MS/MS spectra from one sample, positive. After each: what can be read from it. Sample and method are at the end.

{"title": "S1", "precursor": 489.3202, "charge": "1+", "masses": [113.059,471.309,85.065,411.288,269.189,287.200,413.267,95.049,299.236,67.054,489.321,121.065,353.247,105.070,472.313,393.278,159.116,189.163,55.018,412.292,429.299,125.096,339.231,179.106,57.070,231.174,335.235,121.101,123.080,251.179,414.272,95.085,131.070,107.085,270.193,109.101], "heights": [1.00,0.91,0.79,0.58,0.53,0.41,0.41,0.32,0.29,0.23,0.22,0.22,0.21,0.17,0.16,0.14,0.11,0.11,0.10,0.10,0.10,0.08,0.07,0.07,0.07,0.07,0.07,0.07,0.07,0.07,0.06,0.06,0.06,0.06,0.05,0.05], "annotation": ["C6H9O2+","C29H43O5+ (H2O lost)","C5H9O+","C27H39O3+ (C2H6O3 lost)","C19H25O+","C19H27O2+","C26H37O4+ (C3H8O2 lost)","C6H7O+","C21H31O+","C5H7+","C29H45O6+ precursor","C8H9O+","C24H33O2+","C8H9+","","C27H37O2+ (C2H8O4 lost)","C12H15+","C14H21+","C3H3O+","","C27H41O4+ (C2H4O2 lost)","C8H13O+","C23H31O2+","C11H15O2+","C4H9+","C16H23O+","","C9H13+","C8H11O+","C19H23+","","C7H11+","C6H11O3+","C8H11+","","C8H13+"]}
Assignment: Ion formula C29H45O6+; adduct and structure open. Retention time: 6.1 min.

{"title": "S2", "precursor": 388.2110, "charge": "1+", "masses": [136.075,235.132,352.190,370.200,167.143,111.080,217.122,95.085,69.070,107.049,149.132,109.101,204.065,83.085,97.101,248.164,342.206,216.065,248.055,81.070,230.081,296.127,107.085,179.106,369.188,162.055,193.122,123.116,353.193,189.127,253.143,207.138,71.049,246.148,171.116,55.054], "heights": [1.00,0.91,0.57,0.42,0.34,0.33,0.27,0.26,0.22,0.22,0.20,0.20,0.19,0.18,0.17,0.16,0.16,0.16,0.15,0.14,0.11,0.11,0.11,0.11,0.11,0.11,0.11,0.11,0.10,0.10,0.10,0.10,0.09,0.09,0.09,0.08], "annotation": ["C8H10NO+","C14H19O3+","C22H26NO3+ (2 H2O lost)","C22H28NO4+ (H2O lost)","C11H19O+","C7H11O+","C14H17O2+","C7H11+","C5H9+","C7H7O+","C11H17+","C8H13+","C11H10NO3+","C6H11+","C7H13+","C15H22NO2+","C21H28NO3+ (CH2O2 lost)","C12H10NO3+","C12H10NO5+","C6H9+","C13H12NO3+","","C8H11+","C11H15O2+","","C9H8NO2+","C12H17O2+","C9H15+","","C13H17O+","C14H21O4+","C13H19O2+","C4H7O+","C15H20NO2+","C13H15+","C4H7+"]}
Assignment: Ion formula C22H30NO5+; adduct and structure open. Retention time: 6.3 min.

{"title": "S3", "precursor": 275.1278, "charge": "1+", "masses": [195.065,95.049,275.127,139.039,167.070,179.070,251.091,93.070,121.065,151.075,220.096,140.034,139.075,165.054,81.070,135.080,83.049,154.049,180.077,257.080,191.070,155.070,193.086,257.116,163.075,217.085,107.049,91.054,79.054,247.132,177.054,97.065,206.080,145.064,117.070,123.080], "heights": [1.00,0.74,0.70,0.54,0.40,0.34,0.28,0.27,0.25,0.22,0.21,0.19,0.19,0.18,0.18,0.17,0.16,0.16,0.16,0.15,0.14,0.14,0.14,0.13,0.13,0.13,0.13,0.12,0.12,0.12,0.11,0.09,0.09,0.09,0.08,0.08], "annotation": ["C10H11O4+ (C6H8 lost)","C6H7O+","C16H19O4+ precursor","C7H7O3+","C9H11O3+","C10H11O3+ (C6H8O lost)","","C7H9+","C8H9O+","C9H11O2+","","","C8H11O2+","C9H9O3+","C6H9+","C9H11O+","C5H7O+","","C10H12O3+•","","C11H11O3+ (C5H8O lost)","C8H11O3+","C11H13O3+ (C5H6O lost)","C16H17O3+ (H2O lost)","C10H11O2+","C13H13O3+ (C3H6O lost)","C7H7O+","C7H7+","C6H7+","C15H19O3+ (CO lost)","C10H9O3+ (C6H10O lost)","C6H9O+","","C10H9O+","C9H9+","C8H11O+"]}
Assignment: Ion formula C16H19O4+; adduct and structure open. Retention time: 6.4 min.

{"title": "S4", "precursor": 396.2737, "charge": "1+", "masses": [253.195,97.065,396.276,121.101,301.215,109.101,81.070,69.070,257.226,95.085,213.127,147.117,161.132,60.045,135.117,107.085,159.116,157.101,173.096,133.101,104.034,145.101,171.116,185.132,223.096,119.085,269.189,93.070,336.253,255.210,219.210,211.148,67.054,290.247,129.091,195.117], "heights": [1.00,0.75,0.74,0.53,0.41,0.40,0.38,0.37,0.37,0.37,0.36,0.36,0.34,0.32,0.30,0.30,0.29,0.29,0.28,0.28,0.28,0.25,0.24,0.24,0.22,0.22,0.22,0.22,0.21,0.21,0.21,0.20,0.20,0.19,0.19,0.19], "annotation": ["C19H25+","C6H9O+","C22H38NO5+ precursor","C9H13+","C20H29O2+ (C2H9NO3 lost)","C8H13+","C6H9+","C5H9+","C19H29+","C7H11+","C15H17O+","C11H15+","C12H17+","C2H6NO+","C10H15+","C8H11+","C12H15+","C12H13+","C12H13O+","C10H13+","C3H6NO3+","C11H13+","C13H15+","C14H17+","C12H15O4+","C9H11+","C19H25O+","C7H9+","C20H34NO3+ (C2H4O2 lost)","C19H27+","C16H27+","C16H19+","C5H7+","C19H32NO+","C7H13O2+","C15H15+"]}
Assignment: Ion formula C22H38NO5+; adduct and structure open. Retention time: 6.3 min.

{"title": "S5", "precursor": 513.2126, "charge": "1+", "masses": [275.117,495.202,131.049,261.102,145.076,163.039,120.081,276.120,330.123,496.205,477.190,263.117,233.107,262.107,302.129], "heights": [1.00,0.50,0.36,0.35,0.23,0.16,0.14,0.10,0.10,0.09,0.08,0.08,0.07,0.05,0.03], "annotation": ["C18H15N2O+","C29H27N4O4+ (H2O lost)","C9H7O+","C17H13N2O+","C9H9N2+","C9H7O3+","C8H10N+","","C20H16N3O2+","","C29H25N4O3+ (2 H2O lost)","C17H15N2O+","C16H13N2+","",""]}
Assignment: Ion C29H29N4O5+, likely [M+H]+ of C29H28N4O5; structure open. Class: Carboxylic acids and derivatives. Retention time: 6.4 min.

{"title": "S6", "precursor": 358.2007, "charge": "1+", "masses": [107.049,340.190,206.081,153.078,358.199,152.070,234.148,250.070,124.075,154.082,126.018,135.117,100.039,252.159,178.086,69.070,156.065,125.079,341.194,286.143,232.096,182.081,154.050,284.127,168.065,109.101,123.117,81.070,260.091,108.052,97.101,126.055,95.085,214.107,218.081,55.054], "heights": [1.00,0.38,0.31,0.26,0.26,0.22,0.17,0.14,0.13,0.13,0.12,0.10,0.09,0.08,0.08,0.08,0.07,0.06,0.05,0.05,0.05,0.05,0.05,0.05,0.04,0.04,0.04,0.04,0.04,0.04,0.04,0.04,0.04,0.04,0.04,0.04], "annotation": ["C7H7O+","C21H26NO3+ (H2O lost)","C11H12NO3+","C8H11NO2+•","C21H28NO4+ precursor","C8H10NO2+","C14H20NO2+","","C7H10NO+","","C5H4NO3+","C10H15+","C4H6NO2+","C14H22NO3+","C10H12NO2+","C5H9+","C7H10NO3+","","","C17H20NO3+ (C4H8O lost)","C13H14NO3+","C9H12NO3+","C7H8NO3+","C17H18NO3+ (C4H10O lost)","C8H10NO3+","C8H13+","C9H15+","C6H9+","C14H14NO4+ (C7H14 lost)","","C7H13+","","","","",""]}
Assignment: Ion formula C21H28NO4+; adduct and structure open. Retention time: 6.2 min.

{"title": "S7", "precursor": 306.2056, "charge": "1+", "masses": [306.205,154.049,196.096,222.112,69.070,168.065,182.081,162.054,111.117,155.053], "heights": [1.00,0.47,0.19,0.14,0.09,0.08,0.05,0.03,0.03,0.02], "annotation": ["C18H28NO3+ precursor","C7H8NO3+","C10H14NO3+","C12H16NO3+ (C6H12 lost)","C5H9+","C8H10NO3+","C9H12NO3+","C9H8NO2+","C8H15+",""]}
Assignment: Ion formula C18H28NO3+; adduct and structure open. Retention time: 6.2 min.

{"title": "S8", "precursor": 386.1951, "charge": "1+", "masses": [368.185,232.060,264.050,246.076,312.122,386.195,298.107,220.060,369.188,276.086,260.091,288.086,258.076,314.138,216.065,246.039,69.070,354.205,316.117,233.063,272.092,274.107,265.053], "heights": [1.00,0.53,0.45,0.30,0.26,0.23,0.18,0.16,0.15,0.11,0.10,0.10,0.10,0.09,0.09,0.06,0.06,0.05,0.04,0.04,0.03,0.03,0.03], "annotation": ["C22H26NO4+ (H2O lost)","C12H10NO4+","","C13H12NO4+","C18H18NO4+ (C4H10O lost)","C22H28NO5+ precursor","C17H16NO4+ (C5H12O lost)","C11H10NO4+","","C14H14NO5+","C14H14NO4+","C15H14NO5+ (C7H14 lost)","C14H12NO4+","C18H20NO4+ (C4H8O lost)","C12H10NO3+","C12H8NO5+","C5H9+","","C17H18NO5+ (C5H10 lost)","","","",""]}
Assignment: Ion formula C22H28NO5+; adduct and structure open. Retention time: 6.2 min.

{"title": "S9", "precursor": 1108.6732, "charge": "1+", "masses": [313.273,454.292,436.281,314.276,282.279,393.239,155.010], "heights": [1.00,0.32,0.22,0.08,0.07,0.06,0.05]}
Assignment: No annotation. Retention time: 6.4 min.

{"title": "S10", "precursor": 296.1847, "charge": "1+", "masses": [278.175,140.034,154.050,86.060,81.070,95.085,97.101,69.070,208.097,182.081,67.054,109.101,279.178,83.085,87.063,55.054,277.163,93.070,71.085,279.231,107.085,57.070,141.038,216.065,251.091,121.101,135.117,168.065,99.080,277.215,96.089,147.117,79.054,123.116,105.070,143.085], "heights": [1.00,0.96,0.36,0.30,0.20,0.19,0.18,0.17,0.16,0.16,0.12,0.11,0.10,0.10,0.09,0.08,0.08,0.08,0.08,0.07,0.07,0.07,0.07,0.07,0.06,0.06,0.06,0.06,0.06,0.06,0.05,0.05,0.05,0.05,0.05,0.05], "annotation": ["C16H24NO3+ (H2O lost)","C6H6NO3+","C7H8NO3+","C4H8NO+","C6H9+","C7H11+","C7H13+","C5H9+","C11H14NO3+ (C5H12O lost)","C9H12NO3+","C5H7+","C8H13+","","C6H11+","","C4H7+","","C7H9+","C5H11+","","C8H11+","C4H9+","","","","C9H13+","C10H15+","C8H10NO3+","C6H11O+","","","C11H15+","C6H7+","C9H15+","C8H9+","C11H11+"]}
Assignment: Ion formula C16H26NO4+; adduct and structure open. Retention time: 6.3 min.

{"title": "S11", "precursor": 473.2156, "charge": "1+", "masses": [441.190,207.101,219.101,473.215,442.193,223.096,211.096,189.091,181.085,398.171,208.104,193.086,153.054,235.096,429.186,399.178,191.106], "heights": [1.00,0.87,0.39,0.18,0.16,0.10,0.08,0.07,0.06,0.06,0.06,0.05,0.04,0.04,0.03,0.03,0.03], "annotation": ["C25H29O7+ (CH4O lost)","C12H15O3+","C13H15O3+","C26H33O8+ precursor","","C12H15O4+","C11H15O4+","C12H13O2+","C10H13O3+","","","C11H13O3+","C8H9O3+","C13H15O4+","","",""]}
Assignment: Ion formula C26H33O8+; adduct and structure open. Retention time: 6.4 min.

{"title": "S12", "precursor": 183.1012, "charge": "1+", "masses": [183.101,123.044,111.044,165.091,139.075,125.059,55.054,167.070,123.080,95.085,119.085,137.096,83.049,147.080,93.070,95.049,67.054,113.963,140.034,93.033,109.101,166.084,142.050,97.065,73.065,81.070,157.086,142.086,79.054,91.054,121.065,81.033,72.081,124.047,57.034,55.018], "heights": [1.00,0.12,0.12,0.11,0.06,0.05,0.04,0.03,0.03,0.03,0.03,0.02,0.02,0.02,0.02,0.02,0.02,0.01,0.01,0.01,0.01,0.01,0.01,0.01,0.01,0.01,0.01,0.01,0.01,0.01,0.01,0.01,0.01,0.01,0.01,0.01], "annotation": ["C10H15O3+ precursor","C7H7O2+ (C3H8O lost)","C6H7O2+ (C4H8O lost)","C10H13O2+ (H2O lost)","C8H11O2+ (C2H4O lost)","C7H9O2+ (C3H6O lost)","C4H7+","C9H11O3+ (CH4 lost)","C8H11O+ (C2H4O2 lost)","C7H11+ (C3H4O3 lost)","C9H11+ (CH2O2 + H2O lost)","C9H13O+ (CH2O2 lost)","C5H7O+","C10H11O+ (2 H2O lost)","C7H9+ (C3H6O3 lost)","C6H7O+ (C4H8O2 lost)","C5H7+","","","C6H5O+ (C4H10O2 lost)","C8H13+ (C2H2O3 lost)","","","C6H9O+ (C4H6O2 lost)","C4H9O+","C6H9+","C8H13O3+ (C2H2 lost)","","C6H7+","C7H7+ (C3H8O3 lost)","C8H9O+ (C2H6O2 lost)","C5H5O+","","","C3H5O+","C3H3O+"]}
Assignment: Ion C10H15O3+, likely [M+H]+ of C10H14O3; structure open. Retention time: 6.3 min.

{"title": "S13", "precursor": 207.1013, "charge": "1+", "masses": [207.101,189.091,137.060,179.106,140.034,151.075,123.044,161.096,84.960,125.060,55.054,123.080,174.067,165.091,137.096,143.085,143.997,151.039,147.080,133.101,125.986,190.095,119.085,171.080,166.050,158.045,163.075,105.070,145.101,120.081,180.109,162.054,121.101,172.038,176.070,154.049], "heights": [1.00,0.11,0.10,0.08,0.07,0.04,0.04,0.03,0.03,0.03,0.02,0.02,0.01,0.01,0.01,0.01,0.01,0.01,0.01,0.01,0.01,0.01,0.01,0.01,0.01,0.01,0.01,0.01,0.01,0.01,0.01,0.01,0.01,0.01,0.01,0.01], "annotation": ["C12H15O3+ precursor","C12H13O2+ (H2O lost)","C8H9O2+ (C4H6O lost)","C11H15O2+ (CO lost)","","C9H11O2+ (C3H4O lost)","C7H7O2+ (C5H8O lost)","C11H13O+ (CH2O2 lost)","","C7H9O2+ (C5H6O lost)","C4H7+","C8H11O+ (C4H4O2 lost)","C11H10O2+•","C10H13O2+ (C2H2O lost)","C9H13O+ (C3H2O2 lost)","C11H11+ (CH2O2 + H2O lost)","","C8H7O3+ (C4H8 lost)","C10H11O+ (C2H4O2 lost)","C10H13+ (C2H2O3 lost)","","","C9H11+ (C3H4O3 lost)","C12H11O+ (2 H2O lost)","","","C10H11O2+ (C2H4O lost)","C8H9+","C11H13+ (CH2O3 lost)","","","","C9H13+ (C3H2O3 lost)","","",""]}
Assignment: Ion formula C12H15O3+; adduct and structure open. Retention time: 6.3 min.

{"title": "S14", "precursor": 513.2120, "charge": "1+", "masses": [275.117,495.202,261.102,131.049,145.076,120.081,330.123,276.120,496.205,477.191,263.117,233.107,262.107,302.128,157.076], "heights": [1.00,0.55,0.36,0.35,0.22,0.13,0.12,0.10,0.10,0.09,0.08,0.06,0.06,0.04,0.03], "annotation": ["C18H15N2O+","C29H27N4O4+ (H2O lost)","C17H13N2O+","C9H7O+","C9H9N2+","C8H10N+","C20H16N3O2+","","","C29H25N4O3+ (2 H2O lost)","C17H15N2O+","C16H13N2+","","",""]}
Assignment: Ion C29H29N4O5+, likely [M+H]+ of C29H28N4O5; structure open. Class: Carboxylic acids and derivatives. Retention time: 6.2 min.

{"title": "S15", "precursor": 370.2003, "charge": "1+", "masses": [352.190,107.049,370.200,216.065,136.076,248.055,235.132,230.081,296.127,204.065,282.112,246.148,353.194,248.164,111.080,109.101,217.122,167.143,69.070,149.132,260.091,242.081,272.091,298.143,107.085,244.096,300.122,95.085,121.101,147.116,230.046,192.101,179.106,83.085,162.055,236.164], "heights": [1.00,0.41,0.40,0.39,0.39,0.38,0.31,0.22,0.20,0.19,0.16,0.15,0.15,0.14,0.13,0.13,0.13,0.11,0.10,0.10,0.09,0.08,0.08,0.07,0.07,0.07,0.07,0.06,0.06,0.06,0.06,0.06,0.06,0.06,0.05,0.05], "annotation": ["C22H26NO3+ (H2O lost)","C7H7O+","C22H28NO4+ precursor","C12H10NO3+","C8H10NO+","","C14H19O3+","C13H12NO3+","C18H18NO3+ (C4H10O lost)","C11H10NO3+","C17H16NO3+ (C5H12O lost)","C15H20NO2+","","C15H22NO2+","C7H11O+","C8H13+","C14H17O2+","C11H19O+","C5H9+","C11H17+","C14H14NO4+","C14H12NO3+","C15H14NO4+ (C7H14 lost)","C18H20NO3+ (C4H8O lost)","C8H11+","C14H14NO3+","C17H18NO4+ (C5H10 lost)","C7H11+","C9H13+","C11H15+","","C11H14NO2+","C11H15O2+","C6H11+","C9H8NO2+","C14H22NO2+"]}
Assignment: Ion formula C22H28NO4+; adduct and structure open. Retention time: 6.3 min.

{"title": "S16", "precursor": 248.1639, "charge": "1+", "masses": [248.164,192.102,178.086,126.055,207.101,112.039,149.132,123.117,137.132,206.117,140.070,100.039,109.101,95.085,165.091,147.080,121.101,81.070,107.085,154.086,193.105,119.085,164.107,69.070,93.070,135.080,105.070], "heights": [1.00,0.48,0.15,0.15,0.13,0.11,0.10,0.09,0.07,0.07,0.06,0.05,0.05,0.04,0.04,0.03,0.03,0.03,0.03,0.03,0.02,0.02,0.02,0.02,0.02,0.02,0.02], "annotation": ["C15H22NO2+ precursor","C11H14NO2+ (C4H8 lost)","C10H12NO2+ (C5H10 lost)","C6H8NO2+","","C5H6NO2+","C11H17+ (C4H5NO2 lost)","C9H15+","C10H17+","C12H16NO2+ (C3H6 lost)","C7H10NO2+","C4H6NO2+","C8H13+","C7H11+","C10H13O2+ (C5H9N lost)","C10H11O+","C9H13+","C6H9+","C8H11+","C8H12NO2+ (C7H10 lost)","","C9H11+","C10H14NO+ (C5H8O lost)","","","",""]}
Assignment: Ion C15H22NO2+, likely [M+H]+ of C15H21NO2; structure open. Retention time: 6.2 min.

{"title": "S17", "precursor": 401.1948, "charge": "1+", "masses": [401.194,139.039,312.135,270.088,365.173,301.143,383.183,257.080,285.112,327.121,147.080,83.049,329.136,167.070,146.081,357.168,191.070,311.127,341.137,189.091,179.070,259.132,339.158,166.086,313.141,151.075,95.085,286.119,310.118,245.116,109.065,211.111,328.127,119.085,205.085,330.143], "heights": [1.00,0.11,0.10,0.09,0.09,0.08,0.07,0.06,0.05,0.05,0.04,0.04,0.04,0.04,0.04,0.04,0.03,0.03,0.03,0.03,0.03,0.03,0.03,0.03,0.03,0.03,0.03,0.02,0.02,0.02,0.02,0.02,0.02,0.02,0.02,0.02], "annotation": ["C23H29O6+ precursor","C7H7O3+","C19H20O4+•","C16H14O4+•","C23H25O4+ (2 H2O lost)","C18H21O4+","C23H27O5+ (H2O lost)","C15H13O4+","C17H17O4+","C19H19O5+ (C4H10O lost)","C10H11O+","C5H7O+","","C9H11O3+","","C21H25O5+ (C2H4O lost)","C11H11O3+","C19H19O4+ (C4H10O2 lost)","C20H21O5+ (C3H8O lost)","C12H13O2+","C10H11O3+","C16H19O3+","C21H23O4+ (C2H6O2 lost)","","","C9H11O2+","C7H11+","C17H18O4+•","","C15H17O3+","C7H9O+","C15H15O+","","C9H11+","C12H13O3+",""]}
Assignment: Ion formula C23H29O6+; adduct and structure open. Retention time: 6.1 min.

{"title": "S18", "precursor": 397.3091, "charge": "1+", "masses": [253.195,397.309,69.070,147.116,215.179,254.198,379.298,159.116,161.132,109.101,283.241,157.101,81.070,133.101,121.101,145.101,143.085,97.065,135.117,171.116,95.085,149.132,181.122,107.085,99.080,105.070,173.132,213.163,125.096,271.205,175.148,115.075,93.070,131.085,119.085,67.054], "heights": [1.00,0.43,0.23,0.17,0.14,0.13,0.11,0.11,0.11,0.11,0.11,0.11,0.10,0.08,0.07,0.07,0.07,0.06,0.06,0.06,0.06,0.06,0.05,0.05,0.05,0.05,0.05,0.05,0.04,0.04,0.04,0.04,0.04,0.04,0.04,0.03], "annotation": ["C19H25+","C27H41O2+ precursor","C5H9+","C11H15+","C16H23+","","C27H39O+ (H2O lost)","C12H15+","C12H17+","C8H13+","C21H31+","C12H13+","C6H9+","C10H13+","C9H13+","C11H13+","C11H11+","C6H9O+","C10H15+","C13H15+","C7H11+","C11H17+","C11H17O2+","C8H11+","C6H11O+","C8H9+","C13H17+","C16H21+","C8H13O+","C19H27O+","C13H19+","","","","",""]}
Assignment: Ion formula C27H41O2+; adduct and structure open. Retention time: 6.1 min.

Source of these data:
Study organism: Alternaria
Acquired on: Q Exactive
Sample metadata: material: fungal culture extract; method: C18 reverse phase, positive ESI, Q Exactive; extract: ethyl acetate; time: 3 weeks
Project: Chemical and Genetic Fungal Diversity
Tags: LCMS, ALTERNARIA
